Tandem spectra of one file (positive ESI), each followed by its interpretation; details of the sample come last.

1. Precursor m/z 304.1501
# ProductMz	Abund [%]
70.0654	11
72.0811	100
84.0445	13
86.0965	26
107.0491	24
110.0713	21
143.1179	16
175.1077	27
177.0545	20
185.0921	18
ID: C12H22N3O6+; most likely C12H21N3O6 as [M+H]+. No structure assigned. (p = 0.92). tR 28 s.
Assigned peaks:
- 185.0921: C8H13N2O3+
- 177.0545: C10H9O3+
- 175.1077: C7H15N2O3+
- 143.1179: C7H15N2O+
- 110.0713: C5H8N3+
- 107.0491: C7H7O+
- 86.0965: C5H12N+
- 84.0445: C4H6NO+
- 72.0811: C4H10N+
- 70.0654: C4H8N+

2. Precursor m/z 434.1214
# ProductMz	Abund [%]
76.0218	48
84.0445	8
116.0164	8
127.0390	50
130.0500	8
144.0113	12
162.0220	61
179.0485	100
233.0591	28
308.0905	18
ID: C16H24N3O9S+; most likely C16H23N3O9S as [M+H]+. No structure assigned. Class: Carboxylic acids and derivatives. (p = 0.95). tR 34 s.
Assigned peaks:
- 308.0905: C10H18N3O6S+
- 162.0220: C5H8NO3S+
- 144.0113: C5H6NO2S+
- 130.0500: C5H8NO3+
- 127.0390: C6H7O3+
- 116.0164: C4H6NOS+
- 84.0445: C4H6NO+
- 76.0218: C2H6NS+

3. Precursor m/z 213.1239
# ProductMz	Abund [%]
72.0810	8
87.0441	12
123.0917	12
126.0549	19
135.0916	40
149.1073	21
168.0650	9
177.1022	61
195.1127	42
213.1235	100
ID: C10H17N2O3+; most likely C10H16N2O3 as [M+H]+. No structure assigned. (p = 0.96). tR 45 s.
Assigned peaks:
- 213.1235: C10H17N2O3+ (precursor)
- 195.1127: C10H15N2O2+
- 177.1022: C10H13N2O+
- 168.0650: C8H10NO3+
- 149.1073: C9H13N2+
- 135.0916: C8H11N2+
- 126.0549: C6H8NO2+
- 123.0917: C7H11N2+
- 87.0441: C4H7O2+
- 72.0810: C4H10N+

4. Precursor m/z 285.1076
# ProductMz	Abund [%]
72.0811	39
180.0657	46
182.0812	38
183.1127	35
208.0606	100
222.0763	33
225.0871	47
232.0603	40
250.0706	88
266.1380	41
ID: Composition C12H17N2O6+; not identified further. (p = 0.99). tR 48 s.
Assigned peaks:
- 250.0706: C12H12NO5+
- 232.0603: C12H10NO4+
- 225.0871: C10H13N2O4+
- 222.0763: C11H12NO4+
- 208.0606: C10H10NO4+
- 183.1127: C9H15N2O2+
- 182.0812: C9H12NO3+
- 180.0657: C9H10NO3+
- 72.0811: C4H10N+

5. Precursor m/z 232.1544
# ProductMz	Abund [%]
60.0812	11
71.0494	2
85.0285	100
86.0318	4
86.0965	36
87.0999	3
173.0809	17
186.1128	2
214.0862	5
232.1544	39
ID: CAR 4:0, C11H21NO4, [M+H]+; acylcarnitine by its class-specific fragments. Branching and the place of the chain on the backbone are not determined. tR 49 s.
Assigned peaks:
- 232.1544: C11H22NO4+ (precursor)
- 173.0809: C8H13O4+
- 86.0965: C5H12N+
- 85.0285: C4H5O2+
- 60.0812: C3H10N+

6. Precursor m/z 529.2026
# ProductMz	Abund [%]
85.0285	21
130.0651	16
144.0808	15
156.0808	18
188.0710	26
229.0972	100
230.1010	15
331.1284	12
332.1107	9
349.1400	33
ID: C23H33N2O12+; most likely C23H32N2O12 as [M+H]+. No structure assigned. (p = 0.97). tR 49 s.
Assigned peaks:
- 349.1400: C17H21N2O6+
- 331.1284: C17H19N2O5+
- 229.0972: C13H13N2O2+
- 188.0710: C11H10NO2+
- 156.0808: C11H10N+
- 144.0808: C10H10N+
- 130.0651: C9H8N+
- 85.0285: C4H5O2+

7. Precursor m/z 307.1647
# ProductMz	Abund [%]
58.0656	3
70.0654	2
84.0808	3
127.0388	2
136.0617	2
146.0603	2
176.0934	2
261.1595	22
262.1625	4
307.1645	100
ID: Composition C16H23N2O4+; not identified further. (p = 0.99). tR 50 s.
Assigned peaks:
- 307.1645: C16H23N2O4+ (precursor)
- 261.1595: C15H21N2O2+
- 146.0603: C9H8NO+
- 127.0388: C6H7O3+
- 84.0808: C5H10N+
- 70.0654: C4H8N+
- 58.0656: C3H8N+

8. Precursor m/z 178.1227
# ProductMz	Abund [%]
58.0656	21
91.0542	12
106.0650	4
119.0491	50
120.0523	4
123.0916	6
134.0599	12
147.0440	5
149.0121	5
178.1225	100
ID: Composition C11H16NO+; not identified further. (p = 1.00). tR 52 s.
Candidates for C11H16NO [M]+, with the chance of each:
- (3-formylphenyl)methyl-trimethylazanium, C[N+](C)(C)Cc1cccc(C=O)c1, p=33%
- (2-formylphenyl)methyl-trimethylazanium, C[N+](C)(C)Cc1ccccc1C=O, p=27%
- trimethyl(phenacyl)azanium, C[N+](C)(C)CC(=O)c1ccccc1, p=16%
- (4-formylphenyl)methyl-trimethylazanium, C[N+](C)(C)Cc1ccc(C=O)cc1, p=4%
- other, p=20%
Assigned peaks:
- 178.1225: C11H16NO+ (precursor)
- 134.0599: C8H8NO+
- 119.0491: C8H7O+
- 106.0650: C7H8N+
- 91.0542: C7H7+
- 58.0656: C3H8N+

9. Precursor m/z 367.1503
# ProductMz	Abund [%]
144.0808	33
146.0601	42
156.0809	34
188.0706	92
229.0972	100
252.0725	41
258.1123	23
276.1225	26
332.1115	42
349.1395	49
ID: Formula C17H22N2O7, ion [M+H]+. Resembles 1-beta-D-Glucopyranosyl-L-tryptophan (NC(Cc1cn(C2OC(CO)C(O)C(O)C2O)c2ccccc12)C(=O)O) but not peak for peak; possibly an isomer. Compound class: Nucleosides, nucleotides, and analogues / Nucleoside and nucleotide analogues. tR 53 s.
Assigned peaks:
- 332.1115: C17H18NO6+
- 276.1225: C15H18NO4+
- 258.1123: C15H16NO3+
- 229.0972: C13H13N2O2+
- 188.0706: C11H10NO2+
- 156.0809: C11H10N+
- 146.0601: C9H8NO+
- 144.0808: C10H10N+

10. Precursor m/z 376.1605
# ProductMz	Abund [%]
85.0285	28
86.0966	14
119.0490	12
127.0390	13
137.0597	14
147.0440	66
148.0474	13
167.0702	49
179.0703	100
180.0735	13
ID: C16H26NO9+; most likely C16H22O9 as [M+NH4]+. No structure assigned. (p = 0.91). tR 54 s.
Candidates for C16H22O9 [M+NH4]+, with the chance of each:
- COc1cc(C2OC2CO)ccc1OC1OC(CO)C(O)C(O)C1O (in silico), p=6%
- COc1cc(C2OC3OC(CO)C(O)C(O)C3OC2CO)ccc1O, p=5%
- other, p=89%
Assigned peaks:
- 179.0703: C10H11O3+
- 167.0702: C9H11O3+
- 147.0440: C9H7O2+
- 137.0597: C8H9O2+
- 127.0390: C6H7O3+
- 119.0490: C8H7O+
- 85.0285: C4H5O2+

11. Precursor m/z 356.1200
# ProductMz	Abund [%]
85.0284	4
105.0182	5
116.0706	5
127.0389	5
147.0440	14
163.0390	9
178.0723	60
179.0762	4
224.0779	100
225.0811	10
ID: C13H18N5O7+; most likely C13H17N5O7 as [M+H]+. No structure assigned. (p = 0.99). tR 55 s.
Candidates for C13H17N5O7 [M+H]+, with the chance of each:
- CC(Nc1nc(O)c2ncn(C3OC(CO)C(O)C3O)c2n1)C(=O)O, p=15%
- other, p=85%
Assigned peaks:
- 224.0779: C8H10N5O3+
- 178.0723: C7H8N5O+
- 163.0390: C9H7O3+
- 147.0440: C9H7O2+
- 127.0389: C6H7O3+
- 116.0706: C5H10NO2+
- 105.0182: C3H5O4+
- 85.0284: C4H5O2+

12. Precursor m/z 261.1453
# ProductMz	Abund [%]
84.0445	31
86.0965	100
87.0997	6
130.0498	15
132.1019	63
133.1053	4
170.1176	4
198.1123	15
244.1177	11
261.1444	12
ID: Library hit: gamma-Glutamylleucine; C11H20N2O5; [M+H]+; CC(C)CC(NC(=O)CCC(N)C(=O)O)C(=O)O. Stereochemistry is not determined. (Organic acids and derivatives > Carboxylic acids and derivatives). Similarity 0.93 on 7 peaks. tR 60 s.
Assigned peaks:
- 261.1444: C11H21N2O5+ (precursor)
- 244.1177: C11H18NO5+
- 198.1123: C10H16NO3+
- 170.1176: C9H16NO2+
- 132.1019: C6H14NO2+
- 130.0498: C5H8NO3+
- 86.0965: C5H12N+
- 84.0445: C4H6NO+

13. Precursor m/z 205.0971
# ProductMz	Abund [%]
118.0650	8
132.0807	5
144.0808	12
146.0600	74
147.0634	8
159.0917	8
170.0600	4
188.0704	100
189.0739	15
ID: Tryptophan, C11H12N2O2, [M+H]+, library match (level 2). SMILES NC(Cc1c[nH]c2ccccc12)C(=O)O Ambiguous: O=C(O)CNCc1c[nH]c2ccccc12 fits too. Belongs to Indoles and derivatives. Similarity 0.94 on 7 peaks. tR 66 s.
Assigned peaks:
- 188.0704: C11H10NO2+
- 170.0600: C11H8NO+
- 159.0917: C10H11N2+
- 146.0600: C9H8NO+
- 144.0808: C10H10N+
- 132.0807: C9H10N+
- 118.0650: C8H8N+

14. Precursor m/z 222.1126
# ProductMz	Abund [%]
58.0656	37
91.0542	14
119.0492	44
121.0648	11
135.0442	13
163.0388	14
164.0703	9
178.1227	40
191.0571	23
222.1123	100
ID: Composition C12H16NO3+; not identified further. (p = 0.97). tR 70 s.
Assigned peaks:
- 222.1123: C12H16NO3+ (precursor)
- 178.1227: C11H16NO+
- 164.0703: C9H10NO2+
- 163.0388: C9H7O3+
- 135.0442: C8H7O2+
- 121.0648: C8H9O+
- 119.0492: C8H7O+
- 91.0542: C7H7+
- 58.0656: C3H8N+

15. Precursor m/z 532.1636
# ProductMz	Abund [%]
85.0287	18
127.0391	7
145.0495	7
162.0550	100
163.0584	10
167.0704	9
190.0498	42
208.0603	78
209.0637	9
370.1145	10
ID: C22H30NO14+; most likely C22H29NO14 as [M+H]+. No structure assigned. (p = 0.95). tR 73 s.
Assigned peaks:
- 370.1145: C16H20NO9+
- 208.0603: C10H10NO4+
- 190.0498: C10H8NO3+
- 167.0704: C9H11O3+
- 162.0550: C9H8NO2+
- 145.0495: C6H9O4+
- 127.0391: C6H7O3+
- 85.0287: C4H5O2+

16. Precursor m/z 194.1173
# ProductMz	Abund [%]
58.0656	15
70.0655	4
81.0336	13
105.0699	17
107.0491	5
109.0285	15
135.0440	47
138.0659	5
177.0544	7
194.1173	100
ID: Composition C11H16NO2+; not identified further. (p = 1.00). tR 76 s.
Candidates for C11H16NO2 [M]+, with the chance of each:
- (4-carboxyphenyl)methyl-trimethylazanium, C[N+](C)(C)Cc1ccc(C(=O)O)cc1, p=30%
- (3-carboxyphenyl)methyl-trimethylazanium, C[N+](C)(C)Cc1cccc(C(=O)O)c1, p=4%
- other, p=66%
Assigned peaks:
- 194.1173: C11H16NO2+ (precursor)
- 135.0440: C8H7O2+
- 109.0285: C6H5O2+
- 107.0491: C7H7O+
- 105.0699: C8H9+
- 81.0336: C5H5O+
- 70.0655: C4H8N+
- 58.0656: C3H8N+

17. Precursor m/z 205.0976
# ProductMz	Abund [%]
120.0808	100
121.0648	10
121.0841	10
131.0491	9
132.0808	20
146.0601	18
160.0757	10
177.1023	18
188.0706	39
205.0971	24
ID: Composition C11H13N2O2+; not identified further. (p = 1.00). tR 87 s.
Candidates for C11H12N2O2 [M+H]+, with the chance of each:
- O=C1CNC(=O)C(Cc2ccccc2)N1, p=25%
- other, p=75%
Assigned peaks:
- 205.0971: C11H13N2O2+ (precursor)
- 188.0706: C11H10NO2+
- 177.1023: C10H13N2O+
- 160.0757: C10H10NO+
- 146.0601: C9H8NO+
- 132.0808: C9H10N+
- 131.0491: C9H7O+
- 121.0648: C8H9O+
- 120.0808: C8H10N+

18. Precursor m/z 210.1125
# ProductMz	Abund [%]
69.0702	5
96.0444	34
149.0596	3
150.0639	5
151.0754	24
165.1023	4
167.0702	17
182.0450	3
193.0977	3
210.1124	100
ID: Composition C11H16NO3+; not identified further. (p = 0.95). tR 93 s.
Assigned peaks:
- 210.1124: C11H16NO3+ (precursor)
- 167.0702: C9H11O3+
- 151.0754: C9H11O2+
- 149.0596: C9H9O2+
- 96.0444: C5H6NO+
- 69.0702: C5H9+

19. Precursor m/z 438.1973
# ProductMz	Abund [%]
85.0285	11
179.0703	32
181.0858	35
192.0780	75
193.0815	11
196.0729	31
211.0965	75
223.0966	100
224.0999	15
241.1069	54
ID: C18H32NO11+; most likely C18H28O11 as [M+NH4]+. No structure assigned. (p = 1.00). tR 98 s.
Assigned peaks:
- 241.1069: C12H17O5+
- 223.0966: C12H15O4+
- 211.0965: C11H15O4+
- 196.0729: C10H12O4+•
- 192.0780: C11H12O3+•
- 181.0858: C10H13O3+
- 179.0703: C10H11O3+
- 85.0285: C4H5O2+

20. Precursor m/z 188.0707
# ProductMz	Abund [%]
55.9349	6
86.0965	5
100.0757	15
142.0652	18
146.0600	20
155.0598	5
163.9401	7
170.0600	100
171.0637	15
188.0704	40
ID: Composition C11H10NO2+; not identified further. May be an in-source fragment. (p = 1.00). tR 104 s.
Assigned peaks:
- 188.0704: C11H10NO2+ (precursor)
- 170.0600: C11H8NO+
- 146.0600: C9H8NO+
- 142.0652: C10H8N+

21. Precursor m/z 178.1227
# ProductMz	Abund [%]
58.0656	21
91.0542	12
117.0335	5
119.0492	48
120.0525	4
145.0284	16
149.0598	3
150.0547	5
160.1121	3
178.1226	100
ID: Composition C11H16NO+; not identified further. (p = 1.00). tR 110 s.
Candidates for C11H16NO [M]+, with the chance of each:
- (2-formylphenyl)methyl-trimethylazanium, C[N+](C)(C)Cc1ccccc1C=O, p=16%
- trimethyl(phenacyl)azanium, C[N+](C)(C)CC(=O)c1ccccc1, p=9%
- (3-formylphenyl)methyl-trimethylazanium, C[N+](C)(C)Cc1cccc(C=O)c1, p=6%
- other, p=69%
Assigned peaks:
- 178.1226: C11H16NO+ (precursor)
- 160.1121: C11H14N+
- 119.0492: C8H7O+
- 91.0542: C7H7+
- 58.0656: C3H8N+

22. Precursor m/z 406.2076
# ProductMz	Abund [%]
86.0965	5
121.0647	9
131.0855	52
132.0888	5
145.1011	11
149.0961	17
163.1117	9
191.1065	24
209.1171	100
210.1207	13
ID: C18H32NO9+; most likely C18H28O9 as [M+NH4]+. No structure assigned. Class: Fatty Acyls. (p = 0.98). tR 111 s.
Candidates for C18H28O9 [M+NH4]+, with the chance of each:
- CC=CC(CC1C(=O)CCC1CC(=O)O)OC1OC(CO)C(O)C(O)C1O, p=14%
- beta-Glucopyranosyl-11-hydroxyjasmonic acid, CC(C=CCC1C(=O)CCC1CC(=O)O)OC1OC(CO)C(O)C(O)C1O, p=14%
- O=C(O)CC1CCC(=O)C1CCC=CCOC1OC(CO)C(O)C(O)C1O, p=9%
- O=C(O)CC1CCC(=O)C1CC=CCCOC1C(CO)OC(O)C(O)C1O, p=5%
- other, p=58%
Assigned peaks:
- 209.1171: C12H17O3+
- 191.1065: C12H15O2+
- 163.1117: C11H15O+
- 149.0961: C10H13O+
- 145.1011: C11H13+
- 131.0855: C10H11+
- 121.0647: C8H9O+

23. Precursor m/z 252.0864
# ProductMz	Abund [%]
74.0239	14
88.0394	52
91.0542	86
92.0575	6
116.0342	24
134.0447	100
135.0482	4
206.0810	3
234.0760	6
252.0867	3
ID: Phenylacetylaspartic acid, C12H13NO5, [M+H]+, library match (level 2). SMILES O=C(O)CC(NC(=O)Cc1ccccc1)C(=O)O. Compound class: Organic acids and derivatives / Carboxylic acids and derivatives. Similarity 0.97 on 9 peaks. tR 113 s.
Assigned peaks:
- 252.0867: C12H14NO5+ (precursor)
- 234.0760: C12H12NO4+
- 206.0810: C11H12NO3+
- 134.0447: C4H8NO4+ (piece *NC(CC(=O)O)C(=O)O)
- 116.0342: C4H6NO3+
- 91.0542: C7H7+ benzyl/tropylium
- 88.0394: C3H6NO2+
- 74.0239: C2H4NO2+

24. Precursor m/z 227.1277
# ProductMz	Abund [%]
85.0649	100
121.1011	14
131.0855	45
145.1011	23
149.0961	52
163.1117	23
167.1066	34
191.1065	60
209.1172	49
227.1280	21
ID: [M+H]+ of C12H18O4. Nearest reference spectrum 12-hydroxyjasmonic acid, O=C(O)CC1CCC(=O)C1CC=CCCO; the fit is partial, so an isomer is as likely. (Lipids and lipid-like molecules > Fatty Acyls). tR 130 s.
Assigned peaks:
- 227.1280: C12H19O4+ (precursor)
- 209.1172: C12H17O3+
- 191.1065: C12H15O2+
- 167.1066: C10H15O2+
- 163.1117: C11H15O+
- 149.0961: C10H13O+
- 145.1011: C11H13+
- 131.0855: C10H11+
- 85.0649: C5H9O+

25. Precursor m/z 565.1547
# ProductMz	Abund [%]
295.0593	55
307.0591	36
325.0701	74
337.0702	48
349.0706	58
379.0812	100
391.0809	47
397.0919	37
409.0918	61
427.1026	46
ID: Neutral formula C26H28O14 ([M+H]+); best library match Isoschaftoside, SMILES O=c1cc(-c2ccc(O)cc2)oc2c(C3OC(CO)C(O)C(O)C3O)c(O)c(C3OCC(O)C(O)C3O)c(O)c12. (Phenylpropanoids and polyketides > Flavonoids). tR 131 s.
Assigned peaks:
- 427.1026: C22H19O9+
- 397.0919: C21H17O8+
- 337.0702: C19H13O6+
- 325.0701: C18H13O6+
- 307.0591: C18H11O5+
- 295.0593: C17H11O5+

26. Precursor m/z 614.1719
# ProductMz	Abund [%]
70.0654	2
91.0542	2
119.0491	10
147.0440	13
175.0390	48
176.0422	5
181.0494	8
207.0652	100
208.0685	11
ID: Composition C26H32NO16+; not identified further. (p = 0.94). tR 144 s.
Assigned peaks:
- 207.0652: C11H11O4+
- 181.0494: C9H9O4+
- 175.0390: C10H7O3+
- 147.0440: C9H7O2+
- 119.0491: C8H7O+

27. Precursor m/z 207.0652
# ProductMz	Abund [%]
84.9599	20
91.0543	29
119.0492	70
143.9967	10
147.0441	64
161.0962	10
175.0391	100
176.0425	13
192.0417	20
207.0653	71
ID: Composition C11H11O4+; not identified further. Class: Cinnamic acids and derivatives. (p = 1.00). tR 149 s.
Assigned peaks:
- 207.0653: C11H11O4+ (precursor)
- 192.0417: C10H8O4+•
- 175.0391: C10H7O3+
- 147.0441: C9H7O2+
- 119.0492: C8H7O+
- 91.0543: C7H7+

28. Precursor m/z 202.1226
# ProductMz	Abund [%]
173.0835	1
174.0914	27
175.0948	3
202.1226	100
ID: Composition C13H16NO+; not identified further. Class: Quinolines and derivatives. (p = 0.99). tR 149 s.
Candidates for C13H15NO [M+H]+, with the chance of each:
- 6-ethoxy-2,4-dimethylquinoline, CCOc1ccc2nc(C)cc(C)c2c1, p=26%
- other, p=74%
Assigned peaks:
- 202.1226: C13H16NO+ (precursor)
- 174.0914: C11H12NO+

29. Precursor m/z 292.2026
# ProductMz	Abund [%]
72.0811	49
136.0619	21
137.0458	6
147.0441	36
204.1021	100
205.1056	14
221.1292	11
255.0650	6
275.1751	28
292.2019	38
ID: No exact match. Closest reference: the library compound, NCCCCNCCCNC(=O)C=Cc1ccccc1 ([M+H]+ 276.2070), shifted by +15.9949 (+O). (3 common, 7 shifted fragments) Ion C16H26N3O2+, neutral C16H25N3O2. Most simply an extra oxygen (hydroxylated or oxidized form), position undetermined. Treat the relationship as a lead only. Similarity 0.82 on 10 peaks. tR 152 s.
Assigned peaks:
- 292.2019: C16H26N3O2+ (precursor)
- 275.1751: C16H23N2O2+
- 221.1292: C12H17N2O2+
- 204.1021: C12H14NO2+
- 147.0441: C9H7O2+
- 72.0811: C4H10N+

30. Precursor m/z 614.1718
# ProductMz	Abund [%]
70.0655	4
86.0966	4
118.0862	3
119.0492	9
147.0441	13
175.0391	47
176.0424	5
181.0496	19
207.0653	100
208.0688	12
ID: Composition C26H32NO16+; not identified further. (p = 0.94). tR 156 s.
Assigned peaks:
- 207.0653: C11H11O4+
- 181.0496: C9H9O4+
- 175.0391: C10H7O3+
- 147.0441: C9H7O2+
- 119.0492: C8H7O+

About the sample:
Organism: Mus musculus
MS platform: Q Exactive
Preparation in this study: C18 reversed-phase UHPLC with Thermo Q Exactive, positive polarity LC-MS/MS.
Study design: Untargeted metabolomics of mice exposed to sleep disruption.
Strain: C57BL/6N
Treatment: sleep disruption (group not specified)
Method: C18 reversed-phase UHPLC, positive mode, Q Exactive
Data set: ONR MouseStudy
Repository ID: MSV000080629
